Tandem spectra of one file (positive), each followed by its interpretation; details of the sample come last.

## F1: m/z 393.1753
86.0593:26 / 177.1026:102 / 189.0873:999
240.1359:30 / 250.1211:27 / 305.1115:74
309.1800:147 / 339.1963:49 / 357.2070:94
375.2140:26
Ion C18H25N4O6+, likely [M+H]+ of C18H24N4O6; structure open. Confidence 0.93. Retention time: 586 s.
Fragment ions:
- 177.1026 C10H13N2O+
- 189.0873 C7H13N2O4+
- 305.1115 C15H17N2O5+ (loss of C3H8N2O)
- 309.1800 C16H25N2O4+ (loss of C2N2O2)
Chance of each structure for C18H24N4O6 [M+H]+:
- NC(Cc1ccccc1)C(=O)NCC(=O)N1CC(O)CC1C(=O)NCC(=O)O (in silico) 0.19
- NCC(=O)NC(Cc1ccccc1)C(=O)N1CC(O)CC1C(=O)NCC(=O)O (in silico) 0.03
- not listed 0.78

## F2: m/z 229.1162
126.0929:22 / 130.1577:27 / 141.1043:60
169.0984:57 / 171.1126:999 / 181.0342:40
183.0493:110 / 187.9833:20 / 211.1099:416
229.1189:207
Ion C10H17N2O4+, likely [M+H]+ of C10H16N2O4; structure open. Confidence 0.93. Retention time: 604 s.
Fragment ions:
- 141.1043 C7H13N2O+ (loss of C3H4O3)
- 169.0984 C8H13N2O2+ (loss of C2H4O2)
- 171.1126 C8H15N2O2+ (loss of C2H2O2)
- 211.1099 C10H15N2O3+ (loss of H2O)
- 229.1189 precursor

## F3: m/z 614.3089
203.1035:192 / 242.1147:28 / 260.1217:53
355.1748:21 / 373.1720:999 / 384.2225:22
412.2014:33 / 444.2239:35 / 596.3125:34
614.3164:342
Ion C26H44N7O10+, likely [M+H]+ of C26H43N7O10; structure open. Class: Polypeptides. Confidence 0.94. Retention time: 613 s.

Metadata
MS platform: TripleTOF 5600
Study design: Aspergillus sydowii was grown at optimal (1 M) and saturated (5.13 M) NaCl to study the metabolome under hypersaline stress. Culture supernatants were compared with their matching salt media controls without the fungus.
Preparation in this study: Cell-free supernatant lyophilized, extracted with cold acetone, resuspended in water:acetonitrile 95:5. Phenyl-Hexyl nanoLC, TripleTOF 5600+ ESI positive, data-dependent acquisition.
Material: culture medium
Treatment: 1 M NaCl (optimal)
Run type: medium control
Method: TripleTOF 5600+ positive, Phenyl-Hexyl nanoLC
Project: Untargeted Metabolomics of cell-free extracts from Aspergillus sydowii grown under low- and high-salt conditions
Keywords: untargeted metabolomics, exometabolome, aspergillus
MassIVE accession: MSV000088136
